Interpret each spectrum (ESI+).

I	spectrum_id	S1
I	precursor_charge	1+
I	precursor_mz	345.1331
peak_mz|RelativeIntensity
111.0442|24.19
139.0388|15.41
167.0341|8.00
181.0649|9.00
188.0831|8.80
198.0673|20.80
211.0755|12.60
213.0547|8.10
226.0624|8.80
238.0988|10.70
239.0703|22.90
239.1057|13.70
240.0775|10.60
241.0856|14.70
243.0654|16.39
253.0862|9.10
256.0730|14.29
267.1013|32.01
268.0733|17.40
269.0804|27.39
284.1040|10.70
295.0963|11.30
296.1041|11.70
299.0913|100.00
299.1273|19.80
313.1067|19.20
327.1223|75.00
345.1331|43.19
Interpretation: Ion C19H21O6+, likely [M+H]+ of C19H20O6; structure open. Energy setting: 27.5.
Assigned peaks: 111.0442 C6H7O2+; 139.0388 C7H7O3+; 167.0341 C8H7O4+; 181.0649 C13H9O+; 198.0673 C13H10O2+•; 211.0755 C14H11O2+; 213.0547 C13H9O3+; 238.0988 C16H14O2+•; 239.0703 C15H11O3+; 239.1057 C16H15O2+; 240.0775 C15H12O3+•; 241.0856 C15H13O3+; 243.0654 C14H11O4+; 253.0862 C16H13O3+; 256.0730 C15H12O4+•; 267.1013 C17H15O3+; 268.0733 C16H12O4+•; 269.0804 C16H13O4+; 284.1040 C17H16O4+•; 295.0963 C18H15O4+; 296.1041 C18H16O4+•; 299.0913 C17H15O5+; 299.1273 C18H19O4+; 313.1067 C18H17O5+; 327.1223 C19H19O5+; 345.1331 C19H21O6+ precursor

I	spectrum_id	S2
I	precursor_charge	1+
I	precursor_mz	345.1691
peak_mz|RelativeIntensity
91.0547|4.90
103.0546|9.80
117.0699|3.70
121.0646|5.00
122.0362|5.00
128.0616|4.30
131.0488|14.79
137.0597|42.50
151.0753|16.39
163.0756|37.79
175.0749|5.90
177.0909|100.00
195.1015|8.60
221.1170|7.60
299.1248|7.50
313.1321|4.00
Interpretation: The ion is C20H25O5+. Energy setting: 27.5.
Assigned peaks: 91.0547 C7H7+; 103.0546 C8H7+; 121.0646 C8H9O+; 131.0488 C9H7O+; 137.0597 C8H9O2+; 151.0753 C9H11O2+; 163.0756 C10H11O2+; 175.0749 C11H11O2+; 177.0909 C11H13O2+; 195.1015 C11H15O3+; 221.1170 C13H17O3+

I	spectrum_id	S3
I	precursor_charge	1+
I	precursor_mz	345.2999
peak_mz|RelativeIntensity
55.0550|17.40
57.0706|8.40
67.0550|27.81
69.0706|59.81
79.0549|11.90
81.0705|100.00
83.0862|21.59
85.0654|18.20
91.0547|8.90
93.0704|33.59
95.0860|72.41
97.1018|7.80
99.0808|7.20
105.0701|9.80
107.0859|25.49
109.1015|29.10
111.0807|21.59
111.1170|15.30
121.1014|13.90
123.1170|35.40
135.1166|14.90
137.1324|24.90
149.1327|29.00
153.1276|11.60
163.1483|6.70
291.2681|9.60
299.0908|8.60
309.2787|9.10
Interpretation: The ion is C20H41O4+. Energy setting: 27.5.
Assigned peaks: 55.0550 C4H7+; 57.0706 C4H9+; 67.0550 C5H7+; 69.0706 C5H9+; 79.0549 C6H7+; 81.0705 C6H9+; 83.0862 C6H11+; 85.0654 C5H9O+; 91.0547 C7H7+; 93.0704 C7H9+; 95.0860 C7H11+; 97.1018 C7H13+; 99.0808 C6H11O+; 105.0701 C8H9+; 107.0859 C8H11+; 109.1015 C8H13+; 111.0807 C7H11O+; 111.1170 C8H15+; 121.1014 C9H13+; 123.1170 C9H15+; 135.1166 C10H15+; 137.1324 C10H17+; 149.1327 C11H17+; 153.1276 C10H17O+; 163.1483 C12H19+; 291.2681 C20H35O+; 309.2787 C20H37O2+

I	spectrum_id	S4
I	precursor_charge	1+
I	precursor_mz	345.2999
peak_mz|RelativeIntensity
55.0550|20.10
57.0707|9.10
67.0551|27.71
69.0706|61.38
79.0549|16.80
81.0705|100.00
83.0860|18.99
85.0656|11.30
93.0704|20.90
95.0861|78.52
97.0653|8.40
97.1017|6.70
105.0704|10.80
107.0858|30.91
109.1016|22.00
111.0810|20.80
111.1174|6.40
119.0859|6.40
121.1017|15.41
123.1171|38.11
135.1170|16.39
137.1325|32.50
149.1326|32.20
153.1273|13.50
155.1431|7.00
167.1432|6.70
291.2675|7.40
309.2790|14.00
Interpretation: The ion is C20H41O4+. Energy setting: 27.5.
Assigned peaks: 55.0550 C4H7+; 57.0707 C4H9+; 67.0551 C5H7+; 69.0706 C5H9+; 79.0549 C6H7+; 81.0705 C6H9+; 83.0860 C6H11+; 85.0656 C5H9O+; 93.0704 C7H9+; 95.0861 C7H11+; 97.0653 C6H9O+; 97.1017 C7H13+; 105.0704 C8H9+; 107.0858 C8H11+; 109.1016 C8H13+; 111.0810 C7H11O+; 111.1174 C8H15+; 119.0859 C9H11+; 121.1017 C9H13+; 123.1171 C9H15+; 135.1170 C10H15+; 137.1325 C10H17+; 149.1326 C11H17+; 153.1273 C10H17O+; 155.1431 C10H19O+; 167.1432 C11H19O+; 291.2675 C20H35O+; 309.2790 C20H37O2+

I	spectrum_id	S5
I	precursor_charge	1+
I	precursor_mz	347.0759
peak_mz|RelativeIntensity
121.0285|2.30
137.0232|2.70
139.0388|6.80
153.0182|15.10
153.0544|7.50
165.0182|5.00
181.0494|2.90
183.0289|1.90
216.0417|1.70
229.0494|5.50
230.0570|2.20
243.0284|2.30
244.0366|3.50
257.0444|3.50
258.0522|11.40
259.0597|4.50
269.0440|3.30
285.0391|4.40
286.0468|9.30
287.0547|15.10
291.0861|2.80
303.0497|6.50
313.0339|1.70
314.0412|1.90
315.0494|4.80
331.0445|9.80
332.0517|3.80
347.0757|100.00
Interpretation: Syringetin, C17H14O8, [M+H]+, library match (level 2). SMILES COc1cc(-c2oc3cc(O)cc(O)c3c(=O)c2O)cc(OC)c1O. Energy setting: 27.5.
Assigned peaks: 121.0285 C7H5O2+; 137.0232 C7H5O3+; 139.0388 C7H7O3+; 153.0182 C7H5O4+; 153.0544 C8H9O3+ from *c1cc(OC)c(O)c(OC)c1; 165.0182 C8H5O4+; 181.0494 C9H9O4+; 183.0289 C8H7O5+; 216.0417 C12H8O4+•; 229.0494 C13H9O4+; 230.0570 C13H10O4+•; 243.0284 C13H7O5+; 244.0366 C13H8O5+•; 257.0444 C14H9O5+; 258.0522 C14H10O5+•; 259.0597 C14H11O5+; 269.0440 C15H9O5+; 285.0391 C15H9O6+; 286.0468 C15H10O6+•; 287.0547 C15H11O6+; 291.0861 C15H15O6+; 303.0497 C15H11O7+; 313.0339 C16H9O7+; 314.0412 C16H10O7+•; 315.0494 C16H11O7+; 331.0445 C16H11O8+; 332.0517 C16H12O8+•; 347.0757 C17H15O8+ precursor

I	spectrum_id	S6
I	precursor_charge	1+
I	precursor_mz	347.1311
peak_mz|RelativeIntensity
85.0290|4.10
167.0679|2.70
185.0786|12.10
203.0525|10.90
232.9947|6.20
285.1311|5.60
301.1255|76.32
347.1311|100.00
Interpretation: Ion C13H24NaO9+, likely [M+Na]+ of C13H24O9; structure open. Energy setting: 27.5.
Assigned peaks: 85.0290 C4H5O2+; 185.0786 C7H14NaO4+; 203.0525 C6H12NaO6+; 285.1311 C12H22NaO6+; 301.1255 C12H22NaO7+; 347.1311 C13H24NaO9+ precursor

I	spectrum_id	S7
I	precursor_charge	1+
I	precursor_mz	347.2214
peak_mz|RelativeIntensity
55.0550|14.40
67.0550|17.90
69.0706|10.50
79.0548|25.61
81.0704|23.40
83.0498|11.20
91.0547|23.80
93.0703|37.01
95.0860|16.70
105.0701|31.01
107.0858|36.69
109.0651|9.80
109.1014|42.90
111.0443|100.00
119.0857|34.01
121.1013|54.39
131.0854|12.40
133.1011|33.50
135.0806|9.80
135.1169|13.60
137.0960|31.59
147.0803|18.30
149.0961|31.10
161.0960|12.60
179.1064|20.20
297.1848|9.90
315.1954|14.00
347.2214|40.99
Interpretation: Ion C21H31O4+, likely [M+H]+ of C21H30O4; structure open. Energy setting: 27.5.
Assigned peaks: 55.0550 C4H7+; 67.0550 C5H7+; 69.0706 C5H9+; 79.0548 C6H7+; 81.0704 C6H9+; 83.0498 C5H7O+; 91.0547 C7H7+; 93.0703 C7H9+; 95.0860 C7H11+; 105.0701 C8H9+; 107.0858 C8H11+; 109.0651 C7H9O+; 109.1014 C8H13+; 111.0443 C6H7O2+; 119.0857 C9H11+; 121.1013 C9H13+; 131.0854 C10H11+; 133.1011 C10H13+; 135.0806 C9H11O+; 135.1169 C10H15+; 137.0960 C9H13O+; 147.0803 C10H11O+; 149.0961 C10H13O+; 161.0960 C11H13O+; 179.1064 C11H15O2+; 297.1848 C20H25O2+; 315.1954 C20H27O3+; 347.2214 C21H31O4+ precursor

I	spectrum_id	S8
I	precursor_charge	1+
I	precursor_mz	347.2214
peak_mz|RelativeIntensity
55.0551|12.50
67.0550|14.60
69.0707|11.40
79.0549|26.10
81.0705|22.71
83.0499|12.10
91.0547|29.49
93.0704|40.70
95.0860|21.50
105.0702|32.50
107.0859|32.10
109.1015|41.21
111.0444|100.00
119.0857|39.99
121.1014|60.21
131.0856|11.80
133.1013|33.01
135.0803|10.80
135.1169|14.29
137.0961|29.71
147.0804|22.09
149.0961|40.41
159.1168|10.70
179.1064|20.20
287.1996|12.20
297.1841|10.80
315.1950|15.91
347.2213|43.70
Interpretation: Ion C21H31O4+, likely [M+H]+ of C21H30O4; structure open. Energy setting: 27.5.
Assigned peaks: 55.0551 C4H7+; 67.0550 C5H7+; 69.0707 C5H9+; 79.0549 C6H7+; 81.0705 C6H9+; 83.0499 C5H7O+; 91.0547 C7H7+; 93.0704 C7H9+; 95.0860 C7H11+; 105.0702 C8H9+; 107.0859 C8H11+; 109.1015 C8H13+; 111.0444 C6H7O2+; 119.0857 C9H11+; 121.1014 C9H13+; 131.0856 C10H11+; 133.1013 C10H13+; 135.0803 C9H11O+; 135.1169 C10H15+; 137.0961 C9H13O+; 147.0804 C10H11O+; 149.0961 C10H13O+; 159.1168 C12H15+; 179.1064 C11H15O2+; 297.1841 C20H25O2+; 315.1950 C20H27O3+; 347.2213 C21H31O4+ precursor

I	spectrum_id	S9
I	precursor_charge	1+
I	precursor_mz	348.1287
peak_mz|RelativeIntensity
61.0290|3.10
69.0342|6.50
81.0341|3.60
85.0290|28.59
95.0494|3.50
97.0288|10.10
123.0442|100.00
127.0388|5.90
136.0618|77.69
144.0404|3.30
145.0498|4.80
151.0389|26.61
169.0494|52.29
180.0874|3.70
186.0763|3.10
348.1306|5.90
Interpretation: Ion C14H22NO9+, likely [M+NH4]+ of C14H18O9; structure open. Energy setting: 27.5.
Possible structures for C14H18O9 [M+NH4]+ (probability): O=C(O)Cc1ccc(O)cc1OC1OC(CO)C(O)C(O)C1O (0.44); Phenylacetic acid + 2O, O-Hex, O=C(O)Cc1cc(O)ccc1OC1OC(CO)C(O)C(O)C1O (0.17); O=C(O)Cc1ccc(O)c(OC2OC(CO)C(O)C(O)C2O)c1 (0.05); something else (0.34)
Assigned peaks: 69.0342 C4H5O+; 85.0290 C4H5O2+; 97.0288 C5H5O2+; 123.0442 C7H7O2+; 127.0388 C6H7O3+; 145.0498 C6H9O4+; 151.0389 C8H7O3+; 169.0494 C8H9O4+; 348.1306 C14H22NO9+ precursor

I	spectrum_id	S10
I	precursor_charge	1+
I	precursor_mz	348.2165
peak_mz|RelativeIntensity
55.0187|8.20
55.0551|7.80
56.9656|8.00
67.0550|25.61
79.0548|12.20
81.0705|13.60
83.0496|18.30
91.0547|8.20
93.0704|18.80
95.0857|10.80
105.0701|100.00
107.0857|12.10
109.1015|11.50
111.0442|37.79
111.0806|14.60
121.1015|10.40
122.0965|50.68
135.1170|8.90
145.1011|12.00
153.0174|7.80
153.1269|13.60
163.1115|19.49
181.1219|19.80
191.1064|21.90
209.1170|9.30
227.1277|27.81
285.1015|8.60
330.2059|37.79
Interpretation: Ion C20H30NO4+, likely [M+H]+ of C20H29NO4; structure open. Energy setting: 27.5.
Possible structures for C20H29NO4 [M+H]+ (probability): O=C(O)CCCCCCCC(=O)CCC(=O)NCCc1ccccc1 (in silico) (0.14); something else (0.86)
Assigned peaks: 55.0187 C3H3O+; 55.0551 C4H7+; 67.0550 C5H7+; 79.0548 C6H7+; 81.0705 C6H9+; 83.0496 C5H7O+; 91.0547 C7H7+; 93.0704 C7H9+; 95.0857 C7H11+; 105.0701 C8H9+; 107.0857 C8H11+; 109.1015 C8H13+; 111.0442 C6H7O2+; 111.0806 C7H11O+; 121.1015 C9H13+; 122.0965 C8H12N+; 135.1170 C10H15+; 145.1011 C11H13+; 153.0174 C7H5O4+; 153.1269 C10H17O+; 163.1115 C11H15O+; 181.1219 C11H17O2+; 191.1064 C12H15O2+; 209.1170 C12H17O3+; 227.1277 C12H19O4+; 330.2059 C20H28NO3+

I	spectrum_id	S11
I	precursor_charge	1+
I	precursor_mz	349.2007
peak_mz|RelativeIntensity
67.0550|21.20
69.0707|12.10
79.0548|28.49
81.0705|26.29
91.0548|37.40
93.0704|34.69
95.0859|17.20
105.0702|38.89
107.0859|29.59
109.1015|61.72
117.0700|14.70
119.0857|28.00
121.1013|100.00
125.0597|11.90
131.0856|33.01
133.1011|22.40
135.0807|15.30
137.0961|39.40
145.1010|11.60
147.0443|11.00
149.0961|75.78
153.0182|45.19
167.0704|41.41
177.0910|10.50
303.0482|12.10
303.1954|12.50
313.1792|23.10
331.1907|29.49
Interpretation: The ion is C20H29O5+. Energy setting: 27.5.
Assigned peaks: 67.0550 C5H7+; 69.0707 C5H9+; 79.0548 C6H7+; 81.0705 C6H9+; 91.0548 C7H7+; 93.0704 C7H9+; 95.0859 C7H11+; 105.0702 C8H9+; 107.0859 C8H11+; 109.1015 C8H13+; 117.0700 C9H9+; 119.0857 C9H11+; 121.1013 C9H13+; 125.0597 C7H9O2+; 131.0856 C10H11+; 133.1011 C10H13+; 135.0807 C9H11O+; 137.0961 C9H13O+; 145.1010 C11H13+; 147.0443 C9H7O2+; 149.0961 C10H13O+; 153.0182 C7H5O4+; 167.0704 C9H11O3+; 177.0910 C11H13O2+; 303.1954 C19H27O3+; 313.1792 C20H25O3+; 331.1907 C20H27O4+

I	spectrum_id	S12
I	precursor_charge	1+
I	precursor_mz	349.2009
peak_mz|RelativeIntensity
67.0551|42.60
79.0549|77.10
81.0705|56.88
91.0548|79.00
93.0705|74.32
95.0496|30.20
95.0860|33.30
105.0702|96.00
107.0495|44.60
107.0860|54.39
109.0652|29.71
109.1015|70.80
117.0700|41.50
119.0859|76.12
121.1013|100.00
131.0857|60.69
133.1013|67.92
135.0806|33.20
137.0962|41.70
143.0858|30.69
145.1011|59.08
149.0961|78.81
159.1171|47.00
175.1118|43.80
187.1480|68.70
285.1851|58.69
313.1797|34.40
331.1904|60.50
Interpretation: Ion C20H29O5+, likely [M+H]+ of C20H28O5; structure open. Energy setting: 27.5.
Assigned peaks: 67.0551 C5H7+; 79.0549 C6H7+; 81.0705 C6H9+; 91.0548 C7H7+; 93.0705 C7H9+; 95.0496 C6H7O+; 95.0860 C7H11+; 105.0702 C8H9+; 107.0495 C7H7O+; 107.0860 C8H11+; 109.0652 C7H9O+; 109.1015 C8H13+; 117.0700 C9H9+; 119.0859 C9H11+; 121.1013 C9H13+; 131.0857 C10H11+; 133.1013 C10H13+; 135.0806 C9H11O+; 137.0962 C9H13O+; 143.0858 C11H11+; 145.1011 C11H13+; 149.0961 C10H13O+; 159.1171 C12H15+; 175.1118 C12H15O+; 187.1480 C14H19+; 285.1851 C19H25O2+; 313.1797 C20H25O3+; 331.1904 C20H27O4+

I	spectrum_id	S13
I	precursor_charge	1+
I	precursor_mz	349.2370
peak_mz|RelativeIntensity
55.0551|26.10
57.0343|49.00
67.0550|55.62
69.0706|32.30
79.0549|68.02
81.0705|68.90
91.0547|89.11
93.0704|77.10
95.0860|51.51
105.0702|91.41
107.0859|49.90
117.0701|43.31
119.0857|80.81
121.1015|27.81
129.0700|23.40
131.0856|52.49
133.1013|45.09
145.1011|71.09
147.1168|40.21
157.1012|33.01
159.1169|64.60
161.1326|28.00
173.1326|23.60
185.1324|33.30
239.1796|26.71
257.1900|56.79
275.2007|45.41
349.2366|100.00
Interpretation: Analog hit: 3-HYDROXY-4-(SUCCIN-2-YL)-CARYOLANE delta-LACTONE | CC12CCC3C(CC3(C)C)C3(C1)OC(=O)CC(C(=O)O)C3CC2 | [M+H]+ | delta +28.0313 | +C2H4. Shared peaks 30, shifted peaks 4. So [M+H]+ of C21H32O4. Treat the relationship as a lead only. Energy setting: 27.5.
Assigned peaks: 55.0551 C4H7+; 67.0550 C5H7+; 69.0706 C5H9+; 79.0549 C6H7+; 81.0705 C6H9+; 91.0547 C7H7+; 93.0704 C7H9+; 95.0860 C7H11+; 105.0702 C8H9+; 107.0859 C8H11+; 117.0701 C9H9+; 119.0857 C9H11+; 121.1015 C9H13+; 129.0700 C10H9+; 131.0856 C10H11+; 133.1013 C10H13+; 145.1011 C11H13+; 147.1168 C11H15+; 157.1012 C12H13+; 159.1169 C12H15+; 161.1326 C12H17+; 173.1326 C13H17+; 185.1324 C14H17+; 349.2366 C21H33O4+ precursor

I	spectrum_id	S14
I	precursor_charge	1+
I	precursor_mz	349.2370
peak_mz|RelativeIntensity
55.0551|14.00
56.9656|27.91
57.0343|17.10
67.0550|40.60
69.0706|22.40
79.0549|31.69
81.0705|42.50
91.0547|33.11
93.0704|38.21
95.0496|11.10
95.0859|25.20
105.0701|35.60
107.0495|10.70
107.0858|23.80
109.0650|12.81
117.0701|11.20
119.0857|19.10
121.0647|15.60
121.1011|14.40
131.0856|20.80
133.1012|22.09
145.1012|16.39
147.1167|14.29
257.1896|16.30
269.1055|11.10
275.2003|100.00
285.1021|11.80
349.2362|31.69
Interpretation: The ion is C21H33O4+. Energy setting: 27.5.
Possible structures for C21H34O5 [M+H-H2O]+ (probability): CCC=CCC1C(=O)C=CC1CCCCCCCC(=O)OCC(O)CO (0.38); something else (0.62)
Assigned peaks: 55.0551 C4H7+; 57.0343 C3H5O+; 67.0550 C5H7+; 69.0706 C5H9+; 79.0549 C6H7+; 81.0705 C6H9+; 91.0547 C7H7+; 93.0704 C7H9+; 95.0496 C6H7O+; 95.0859 C7H11+; 105.0701 C8H9+; 107.0495 C7H7O+; 107.0858 C8H11+; 109.0650 C7H9O+; 117.0701 C9H9+; 119.0857 C9H11+; 121.0647 C8H9O+; 121.1011 C9H13+; 131.0856 C10H11+; 133.1012 C10H13+; 145.1012 C11H13+; 147.1167 C11H15+; 257.1896 C18H25O+; 275.2003 C18H27O2+; 349.2362 C21H33O4+ precursor

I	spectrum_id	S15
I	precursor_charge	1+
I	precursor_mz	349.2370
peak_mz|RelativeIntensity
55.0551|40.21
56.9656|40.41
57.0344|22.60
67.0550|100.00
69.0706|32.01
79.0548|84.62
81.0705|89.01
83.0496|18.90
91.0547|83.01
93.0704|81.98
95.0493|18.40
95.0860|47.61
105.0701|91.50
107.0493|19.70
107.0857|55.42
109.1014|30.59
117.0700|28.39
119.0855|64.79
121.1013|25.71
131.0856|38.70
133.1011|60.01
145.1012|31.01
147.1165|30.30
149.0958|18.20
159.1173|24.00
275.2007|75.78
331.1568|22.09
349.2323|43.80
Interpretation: The ion is C21H33O4+. Energy setting: 27.5.
Possible structures for C21H34O5 [M+H-H2O]+ (probability): CCC=CCC1C(=O)C=CC1CCCCCCCC(=O)OCC(O)CO (0.38); something else (0.62)
Assigned peaks: 55.0551 C4H7+; 57.0344 C3H5O+; 67.0550 C5H7+; 69.0706 C5H9+; 79.0548 C6H7+; 81.0705 C6H9+; 83.0496 C5H7O+; 91.0547 C7H7+; 93.0704 C7H9+; 95.0493 C6H7O+; 95.0860 C7H11+; 105.0701 C8H9+; 107.0493 C7H7O+; 107.0857 C8H11+; 109.1014 C8H13+; 117.0700 C9H9+; 119.0855 C9H11+; 121.1013 C9H13+; 131.0856 C10H11+; 133.1011 C10H13+; 145.1012 C11H13+; 147.1165 C11H15+; 149.0958 C10H13O+; 159.1173 C12H15+; 275.2007 C18H27O2+

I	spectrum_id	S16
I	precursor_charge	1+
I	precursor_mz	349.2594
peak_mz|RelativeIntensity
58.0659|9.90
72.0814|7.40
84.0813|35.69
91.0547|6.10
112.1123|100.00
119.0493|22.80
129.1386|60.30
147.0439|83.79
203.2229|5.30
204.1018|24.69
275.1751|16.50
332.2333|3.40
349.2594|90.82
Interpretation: Ion C19H33N4O2+, likely [M+H]+ of C19H32N4O2; structure open. Energy setting: 27.5.
Possible structures for C19H32N4O2 [M+H]+ (probability): NCCCNCCCCNCCCNC(=O)C=Cc1ccc(O)cc1 (in silico) (0.19); NCCCNCCCCNCCCNC(=O)C=Cc1cccc(O)c1 (0.13); something else (0.68)
Assigned peaks: 58.0659 C3H8N+; 72.0814 C4H10N+; 84.0813 C5H10N+; 91.0547 C7H7+; 112.1123 C7H14N+; 119.0493 C8H7O+; 129.1386 C7H17N2+; 147.0439 C9H7O2+; 203.2229 C10H27N4+; 204.1018 C12H14NO2+; 275.1751 C16H23N2O2+; 349.2594 C19H33N4O2+ precursor

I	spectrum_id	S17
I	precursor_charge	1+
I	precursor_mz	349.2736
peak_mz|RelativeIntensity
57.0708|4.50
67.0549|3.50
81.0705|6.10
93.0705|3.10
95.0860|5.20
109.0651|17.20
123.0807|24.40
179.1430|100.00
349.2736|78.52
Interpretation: The ion is C22H37O3+. Energy setting: 27.5.
Assigned peaks: 57.0708 C4H9+; 81.0705 C6H9+; 95.0860 C7H11+; 109.0651 C7H9O+; 123.0807 C8H11O+; 179.1430 C12H19O+; 349.2736 C22H37O3+ precursor

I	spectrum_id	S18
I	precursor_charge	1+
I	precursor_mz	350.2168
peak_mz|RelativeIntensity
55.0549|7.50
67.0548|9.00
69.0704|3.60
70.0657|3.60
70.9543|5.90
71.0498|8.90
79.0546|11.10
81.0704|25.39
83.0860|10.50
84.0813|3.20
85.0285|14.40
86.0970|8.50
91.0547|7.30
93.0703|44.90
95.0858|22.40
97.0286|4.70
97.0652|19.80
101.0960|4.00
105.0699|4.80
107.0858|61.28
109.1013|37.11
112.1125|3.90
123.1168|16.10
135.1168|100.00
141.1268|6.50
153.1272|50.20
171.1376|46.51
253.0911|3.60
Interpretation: The ion is C16H32NO7+. Energy setting: 27.5.
Assigned peaks: 55.0549 C4H7+; 67.0548 C5H7+; 71.0498 C4H7O+; 79.0546 C6H7+; 81.0704 C6H9+; 83.0860 C6H11+; 85.0285 C4H5O2+; 91.0547 C7H7+; 93.0703 C7H9+; 95.0858 C7H11+; 97.0286 C5H5O2+; 97.0652 C6H9O+; 101.0960 C6H13O+; 105.0699 C8H9+; 107.0858 C8H11+; 109.1013 C8H13+; 123.1168 C9H15+; 135.1168 C10H15+; 141.1268 C9H17O+; 153.1272 C10H17O+; 171.1376 C10H19O2+

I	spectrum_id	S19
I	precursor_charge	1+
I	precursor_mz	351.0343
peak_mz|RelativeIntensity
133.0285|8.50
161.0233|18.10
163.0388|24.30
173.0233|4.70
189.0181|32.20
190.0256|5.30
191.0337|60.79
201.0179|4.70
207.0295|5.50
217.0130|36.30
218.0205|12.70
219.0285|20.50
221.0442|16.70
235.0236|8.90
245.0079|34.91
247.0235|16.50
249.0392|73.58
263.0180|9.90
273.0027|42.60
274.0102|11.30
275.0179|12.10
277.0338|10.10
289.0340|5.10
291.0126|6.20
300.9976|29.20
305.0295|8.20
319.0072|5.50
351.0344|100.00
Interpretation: The ion is C15H11O10+. Energy setting: 27.5.
Assigned peaks: 133.0285 C8H5O2+; 161.0233 C9H5O3+; 163.0388 C9H7O3+; 191.0337 C10H7O4+; 207.0295 C10H7O5+; 218.0205 C11H6O5+•; 219.0285 C11H7O5+; 221.0442 C11H9O5+; 235.0236 C11H7O6+; 247.0235 C12H7O6+; 249.0392 C12H9O6+; 263.0180 C12H7O7+; 275.0179 C13H7O7+; 277.0338 C13H9O7+; 289.0340 C14H9O7+; 291.0126 C13H7O8+; 305.0295 C14H9O8+; 351.0344 C15H11O10+ precursor

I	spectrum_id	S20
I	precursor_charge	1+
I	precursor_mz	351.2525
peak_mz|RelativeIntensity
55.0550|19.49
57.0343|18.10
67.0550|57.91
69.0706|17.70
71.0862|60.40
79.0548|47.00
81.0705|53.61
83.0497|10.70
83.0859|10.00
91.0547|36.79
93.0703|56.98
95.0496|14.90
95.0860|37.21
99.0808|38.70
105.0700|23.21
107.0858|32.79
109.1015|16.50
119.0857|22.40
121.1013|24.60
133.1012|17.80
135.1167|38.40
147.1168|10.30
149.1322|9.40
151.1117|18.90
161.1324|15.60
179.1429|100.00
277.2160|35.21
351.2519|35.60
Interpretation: The ion is C21H35O4+. Energy setting: 27.5.
Assigned peaks: 55.0550 C4H7+; 57.0343 C3H5O+; 67.0550 C5H7+; 69.0706 C5H9+; 71.0862 C5H11+; 79.0548 C6H7+; 81.0705 C6H9+; 83.0497 C5H7O+; 83.0859 C6H11+; 91.0547 C7H7+; 93.0703 C7H9+; 95.0496 C6H7O+; 95.0860 C7H11+; 99.0808 C6H11O+; 105.0700 C8H9+; 107.0858 C8H11+; 109.1015 C8H13+; 119.0857 C9H11+; 121.1013 C9H13+; 133.1012 C10H13+; 135.1167 C10H15+; 147.1168 C11H15+; 149.1322 C11H17+; 151.1117 C10H15O+; 161.1324 C12H17+; 179.1429 C12H19O+; 277.2160 C18H29O2+; 351.2519 C21H35O4+ precursor

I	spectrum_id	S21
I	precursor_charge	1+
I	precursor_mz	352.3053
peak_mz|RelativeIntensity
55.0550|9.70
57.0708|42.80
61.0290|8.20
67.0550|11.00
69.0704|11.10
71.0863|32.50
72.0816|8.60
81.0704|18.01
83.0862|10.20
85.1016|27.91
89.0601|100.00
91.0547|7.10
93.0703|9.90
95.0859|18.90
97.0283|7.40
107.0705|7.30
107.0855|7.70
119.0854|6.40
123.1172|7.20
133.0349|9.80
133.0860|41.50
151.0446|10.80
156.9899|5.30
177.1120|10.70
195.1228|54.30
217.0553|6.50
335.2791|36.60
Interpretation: Ion C18H42NO5+, likely [M+NH4]+ of C18H38O5; structure open. Energy setting: 27.5.
Possible structures for C18H38O5 [M+NH4]+ (probability): 2-[2-[2-(2-decoxyethoxy)ethoxy]ethoxy]ethanol, CCCCCCCCCCOCCOCCOCCOCCO (0.44); 2-[2-[2-[2-(8-methylnonoxy)ethoxy]ethoxy]ethoxy]ethanol, CC(C)CCCCCCCOCCOCCOCCOCCO (0.04); something else (0.52)
Assigned peaks: 55.0550 C4H7+; 57.0708 C4H9+; 61.0290 C2H5O2+; 67.0550 C5H7+; 69.0704 C5H9+; 71.0863 C5H11+; 81.0704 C6H9+; 83.0862 C6H11+; 85.1016 C6H13+; 91.0547 C7H7+; 93.0703 C7H9+; 95.0859 C7H11+; 97.0283 C5H5O2+; 107.0705 C4H11O3+; 107.0855 C8H11+; 119.0854 C9H11+; 123.1172 C9H15+; 195.1228 C8H19O5+; 335.2791 C18H39O5+

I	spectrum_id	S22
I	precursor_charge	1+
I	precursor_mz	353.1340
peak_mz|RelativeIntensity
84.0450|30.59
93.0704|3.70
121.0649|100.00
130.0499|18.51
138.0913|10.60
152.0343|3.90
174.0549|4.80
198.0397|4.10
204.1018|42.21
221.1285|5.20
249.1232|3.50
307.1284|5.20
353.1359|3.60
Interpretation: Ion C16H21N2O7+, likely [M+H]+ of C16H20N2O7; structure open. Energy setting: 27.5.
Assigned peaks: 84.0450 C4H6NO+; 121.0649 C8H9O+; 130.0499 C5H8NO3+; 138.0913 C8H12NO+; 174.0549 C10H8NO2+; 198.0397 C8H8NO5+; 204.1018 C12H14NO2+; 221.1285 C12H17N2O2+; 307.1284 C15H19N2O5+; 353.1359 C16H21N2O7+ precursor
